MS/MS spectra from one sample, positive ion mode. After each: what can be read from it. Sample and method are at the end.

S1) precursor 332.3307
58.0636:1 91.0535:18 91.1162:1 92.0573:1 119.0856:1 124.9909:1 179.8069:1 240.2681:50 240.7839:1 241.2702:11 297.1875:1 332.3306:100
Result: [M]+ of C23H42N: Benzyl-dimethyl-tetradecylammonium, CCCCCCCCCCCCCC[N+](C)(C)Cc1ccccc1, or an isomer much like it. Class: Benzene and substituted derivatives. Eluted at 531 s. CE 15.
Peak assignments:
332.3306 C23H42N+ (precursor)
240.2681 C16H34N+ (C7H8 lost)
91.0535 C7H7+
Possible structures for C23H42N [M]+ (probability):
0.48 Benzyl-dimethyl-tetradecylammonium, CCCCCCCCCCCCCC[N+](C)(C)Cc1ccccc1
0.52 not listed

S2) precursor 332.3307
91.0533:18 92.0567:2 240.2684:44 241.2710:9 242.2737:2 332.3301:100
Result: [M]+ of C23H42N: Benzyl-dimethyl-tetradecylammonium, CCCCCCCCCCCCCC[N+](C)(C)Cc1ccccc1, or an isomer much like it. Class: Benzene and substituted derivatives. Eluted at 531 s. CE 15.
Peak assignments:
332.3301 C23H42N+ (precursor)
240.2684 C16H34N+ (C7H8 lost)
91.0533 C7H7+
Possible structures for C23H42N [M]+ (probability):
0.48 Benzyl-dimethyl-tetradecylammonium, CCCCCCCCCCCCCC[N+](C)(C)Cc1ccccc1
0.52 not listed

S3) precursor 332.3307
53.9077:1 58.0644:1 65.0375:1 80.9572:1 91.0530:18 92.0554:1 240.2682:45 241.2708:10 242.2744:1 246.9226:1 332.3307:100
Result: [M]+ of C23H42N: Benzyl-dimethyl-tetradecylammonium, CCCCCCCCCCCCCC[N+](C)(C)Cc1ccccc1, or an isomer much like it. Class: Benzene and substituted derivatives. Eluted at 532 s. CE 15.
Peak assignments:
332.3307 C23H42N+ (precursor)
240.2682 C16H34N+ (C7H8 lost)
91.0530 C7H7+
Possible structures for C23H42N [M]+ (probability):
0.48 Benzyl-dimethyl-tetradecylammonium, CCCCCCCCCCCCCC[N+](C)(C)Cc1ccccc1
0.52 not listed

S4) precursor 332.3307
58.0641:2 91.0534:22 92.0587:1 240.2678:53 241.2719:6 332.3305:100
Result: [M]+ of C23H42N: Benzyl-dimethyl-tetradecylammonium, CCCCCCCCCCCCCC[N+](C)(C)Cc1ccccc1, or an isomer much like it. Class: Benzene and substituted derivatives. Eluted at 533 s. CE 15.
Peak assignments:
332.3305 C23H42N+ (precursor)
240.2678 C16H34N+ (C7H8 lost)
91.0534 C7H7+
Possible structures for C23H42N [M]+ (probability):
0.48 Benzyl-dimethyl-tetradecylammonium, CCCCCCCCCCCCCC[N+](C)(C)Cc1ccccc1
0.52 not listed

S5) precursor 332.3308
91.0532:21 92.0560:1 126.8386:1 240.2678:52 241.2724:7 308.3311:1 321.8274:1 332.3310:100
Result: [M]+ of C23H42N: Benzyl-dimethyl-tetradecylammonium, CCCCCCCCCCCCCC[N+](C)(C)Cc1ccccc1, or an isomer much like it. Class: Benzene and substituted derivatives. Eluted at 534 s. CE 15.
Peak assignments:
332.3310 C23H42N+ (precursor)
240.2678 C16H34N+ (C7H8 lost)
91.0532 C7H7+
Possible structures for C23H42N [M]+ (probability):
0.48 Benzyl-dimethyl-tetradecylammonium, CCCCCCCCCCCCCC[N+](C)(C)Cc1ccccc1
0.52 not listed

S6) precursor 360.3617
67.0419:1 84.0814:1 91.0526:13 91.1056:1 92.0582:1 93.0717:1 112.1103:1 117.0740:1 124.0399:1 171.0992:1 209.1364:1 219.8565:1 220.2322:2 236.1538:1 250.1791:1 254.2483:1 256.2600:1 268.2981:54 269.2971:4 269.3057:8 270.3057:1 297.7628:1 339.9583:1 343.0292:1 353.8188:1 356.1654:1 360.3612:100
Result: [M]+ of C25H46N: Cetalkonium, CCCCCCCCCCCCCCCC[N+](C)(C)Cc1ccccc1, or an isomer much like it. Class: Benzene and substituted derivatives. Eluted at 535 s. CE 15.
Peak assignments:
360.3612 C25H46N+ (precursor)
268.2981 C18H38N+ (C7H8 lost)
91.0526 C7H7+
Possible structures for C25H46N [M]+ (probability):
0.47 Cetalkonium, CCCCCCCCCCCCCCCC[N+](C)(C)Cc1ccccc1
0.53 not listed

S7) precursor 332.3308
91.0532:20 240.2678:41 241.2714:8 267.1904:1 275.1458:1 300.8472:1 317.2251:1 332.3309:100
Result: [M]+ of C23H42N: Benzyl-dimethyl-tetradecylammonium, CCCCCCCCCCCCCC[N+](C)(C)Cc1ccccc1, or an isomer much like it. Class: Benzene and substituted derivatives. Eluted at 535 s. CE 15.
Peak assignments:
332.3309 C23H42N+ (precursor)
240.2678 C16H34N+ (C7H8 lost)
91.0532 C7H7+
Possible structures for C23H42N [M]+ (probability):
0.48 Benzyl-dimethyl-tetradecylammonium, CCCCCCCCCCCCCC[N+](C)(C)Cc1ccccc1
0.52 not listed

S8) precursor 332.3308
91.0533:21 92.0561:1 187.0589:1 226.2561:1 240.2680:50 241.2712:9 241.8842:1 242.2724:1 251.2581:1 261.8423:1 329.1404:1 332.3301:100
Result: [M]+ of C23H42N: Benzyl-dimethyl-tetradecylammonium, CCCCCCCCCCCCCC[N+](C)(C)Cc1ccccc1, or an isomer much like it. Class: Benzene and substituted derivatives. Eluted at 536 s. CE 15.
Peak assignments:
332.3301 C23H42N+ (precursor)
240.2680 C16H34N+ (C7H8 lost)
91.0533 C7H7+
Possible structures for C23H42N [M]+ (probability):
0.48 Benzyl-dimethyl-tetradecylammonium, CCCCCCCCCCCCCC[N+](C)(C)Cc1ccccc1
0.52 not listed

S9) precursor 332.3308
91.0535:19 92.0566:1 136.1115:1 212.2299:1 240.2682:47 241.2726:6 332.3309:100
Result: Composition C23H42N+; not identified further. Class: Benzene and substituted derivatives. Eluted at 537 s. CE 15.
Peak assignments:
332.3309 C23H42N+ (precursor)
240.2682 C16H34N+ (C7H8 lost)
91.0535 C7H7+

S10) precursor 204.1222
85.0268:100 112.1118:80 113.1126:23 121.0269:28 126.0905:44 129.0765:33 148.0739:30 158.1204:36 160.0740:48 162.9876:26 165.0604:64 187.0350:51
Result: Composition C9H18NO4+; not identified further. Eluted at 538 s. CE 15.
Peak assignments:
126.0905 C7H12NO+ (C2H6O3 lost)
112.1118 C7H14N+ (C2H4O4 lost)
85.0268 C4H5O2+
Possible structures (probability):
0.17 Acetylcarnitine, CC(=O)OC(CC(=O)O)C[N+](C)(C)C as [M]+
0.04 2-amino-8-methoxy-8-oxooctanoic acid, COC(=O)CCCCCC(N)C(=O)O as [M+H]+
0.79 not listed

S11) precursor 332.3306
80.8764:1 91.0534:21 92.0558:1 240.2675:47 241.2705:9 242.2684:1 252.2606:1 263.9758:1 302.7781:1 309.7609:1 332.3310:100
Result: [M]+ of C23H42N: Benzyl-dimethyl-tetradecylammonium, CCCCCCCCCCCCCC[N+](C)(C)Cc1ccccc1, or an isomer much like it. Class: Benzene and substituted derivatives. Eluted at 538 s. CE 15.
Peak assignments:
332.3310 C23H42N+ (precursor)
240.2675 C16H34N+ (C7H8 lost)
91.0534 C7H7+
Possible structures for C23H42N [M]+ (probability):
0.48 Benzyl-dimethyl-tetradecylammonium, CCCCCCCCCCCCCC[N+](C)(C)Cc1ccccc1
0.52 not listed

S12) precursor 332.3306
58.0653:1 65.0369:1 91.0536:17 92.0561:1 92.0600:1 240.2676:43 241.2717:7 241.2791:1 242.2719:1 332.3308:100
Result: Composition C23H42N+; not identified further. Class: Benzene and substituted derivatives. Eluted at 539 s. CE 15.
Peak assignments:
332.3308 C23H42N+ (precursor)
240.2676 C16H34N+ (C7H8 lost)
91.0536 C7H7+

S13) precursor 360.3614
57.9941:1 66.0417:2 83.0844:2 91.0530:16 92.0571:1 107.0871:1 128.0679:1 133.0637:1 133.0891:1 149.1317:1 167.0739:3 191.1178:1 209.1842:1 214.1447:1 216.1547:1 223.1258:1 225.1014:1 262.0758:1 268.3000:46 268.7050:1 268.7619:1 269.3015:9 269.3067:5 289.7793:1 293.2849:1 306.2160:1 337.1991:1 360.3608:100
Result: [M]+ of C25H46N: Cetalkonium, CCCCCCCCCCCCCCCC[N+](C)(C)Cc1ccccc1, or an isomer much like it. Class: Benzene and substituted derivatives. Eluted at 539 s. CE 15.
Peak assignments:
360.3608 C25H46N+ (precursor)
268.3000 C18H38N+ (C7H8 lost)
91.0530 C7H7+
83.0844 C6H11+
Possible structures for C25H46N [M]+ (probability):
0.46 Cetalkonium, CCCCCCCCCCCCCCCC[N+](C)(C)Cc1ccccc1
0.54 not listed

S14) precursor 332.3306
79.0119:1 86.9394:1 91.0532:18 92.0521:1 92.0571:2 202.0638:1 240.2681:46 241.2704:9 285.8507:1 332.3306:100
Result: [M]+ of C23H42N: Benzyl-dimethyl-tetradecylammonium, CCCCCCCCCCCCCC[N+](C)(C)Cc1ccccc1, or an isomer much like it. Class: Benzene and substituted derivatives. Eluted at 540 s. CE 15.
Peak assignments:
332.3306 C23H42N+ (precursor)
240.2681 C16H34N+ (C7H8 lost)
91.0532 C7H7+
Possible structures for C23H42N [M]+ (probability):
0.48 Benzyl-dimethyl-tetradecylammonium, CCCCCCCCCCCCCC[N+](C)(C)Cc1ccccc1
0.52 not listed

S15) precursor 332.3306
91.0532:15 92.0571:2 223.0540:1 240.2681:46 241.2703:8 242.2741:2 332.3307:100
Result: [M]+ of C23H42N: Benzyl-dimethyl-tetradecylammonium, CCCCCCCCCCCCCC[N+](C)(C)Cc1ccccc1, or an isomer much like it. Class: Benzene and substituted derivatives. Eluted at 541 s. CE 15.
Peak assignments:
332.3307 C23H42N+ (precursor)
240.2681 C16H34N+ (C7H8 lost)
91.0532 C7H7+
Possible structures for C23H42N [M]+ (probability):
0.48 Benzyl-dimethyl-tetradecylammonium, CCCCCCCCCCCCCC[N+](C)(C)Cc1ccccc1
0.52 not listed

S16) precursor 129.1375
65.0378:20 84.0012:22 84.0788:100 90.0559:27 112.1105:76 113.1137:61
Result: Composition C7H17N2+; not identified further. Eluted at 543 s. CE 15.
Peak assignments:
112.1105 C7H14N+ (NH3 lost)
84.0788 C5H10N+ (C2H7N lost)
65.0378 C5H5+ (C2H12N2 lost)

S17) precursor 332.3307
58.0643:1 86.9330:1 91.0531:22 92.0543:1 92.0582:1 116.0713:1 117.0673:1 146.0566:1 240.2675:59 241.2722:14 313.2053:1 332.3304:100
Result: [M]+ of C23H42N: Benzyl-dimethyl-tetradecylammonium, CCCCCCCCCCCCCC[N+](C)(C)Cc1ccccc1, or an isomer much like it. Class: Benzene and substituted derivatives. Eluted at 544 s. CE 15.
Peak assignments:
332.3304 C23H42N+ (precursor)
240.2675 C16H34N+ (C7H8 lost)
91.0531 C7H7+
Possible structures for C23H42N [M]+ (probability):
0.48 Benzyl-dimethyl-tetradecylammonium, CCCCCCCCCCCCCC[N+](C)(C)Cc1ccccc1
0.52 not listed

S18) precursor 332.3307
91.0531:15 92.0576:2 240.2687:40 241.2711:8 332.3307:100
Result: [M]+ of C23H42N: Benzyl-dimethyl-tetradecylammonium, CCCCCCCCCCCCCC[N+](C)(C)Cc1ccccc1, or an isomer much like it. Class: Benzene and substituted derivatives. Eluted at 545 s. CE 15.
Peak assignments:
332.3307 C23H42N+ (precursor)
240.2687 C16H34N+ (C7H8 lost)
91.0531 C7H7+
Possible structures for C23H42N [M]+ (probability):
0.48 Benzyl-dimethyl-tetradecylammonium, CCCCCCCCCCCCCC[N+](C)(C)Cc1ccccc1
0.52 not listed

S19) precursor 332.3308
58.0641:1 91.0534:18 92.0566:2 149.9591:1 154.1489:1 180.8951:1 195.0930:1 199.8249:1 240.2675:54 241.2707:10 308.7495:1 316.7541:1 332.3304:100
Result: [M]+ of C23H42N: Benzyl-dimethyl-tetradecylammonium, CCCCCCCCCCCCCC[N+](C)(C)Cc1ccccc1, or an isomer much like it. Class: Benzene and substituted derivatives. Eluted at 546 s. CE 15.
Peak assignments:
332.3304 C23H42N+ (precursor)
240.2675 C16H34N+ (C7H8 lost)
91.0534 C7H7+
Possible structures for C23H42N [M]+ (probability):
0.48 Benzyl-dimethyl-tetradecylammonium, CCCCCCCCCCCCCC[N+](C)(C)Cc1ccccc1
0.52 not listed

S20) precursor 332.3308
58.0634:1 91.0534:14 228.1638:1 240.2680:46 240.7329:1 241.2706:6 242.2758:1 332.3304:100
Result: Composition C23H42N+; not identified further. Class: Benzene and substituted derivatives. Eluted at 546 s. CE 15.
Peak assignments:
332.3304 C23H42N+ (precursor)
240.2680 C16H34N+ (C7H8 lost)
91.0534 C7H7+

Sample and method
MS platform: Waters SYNAPT G2-S
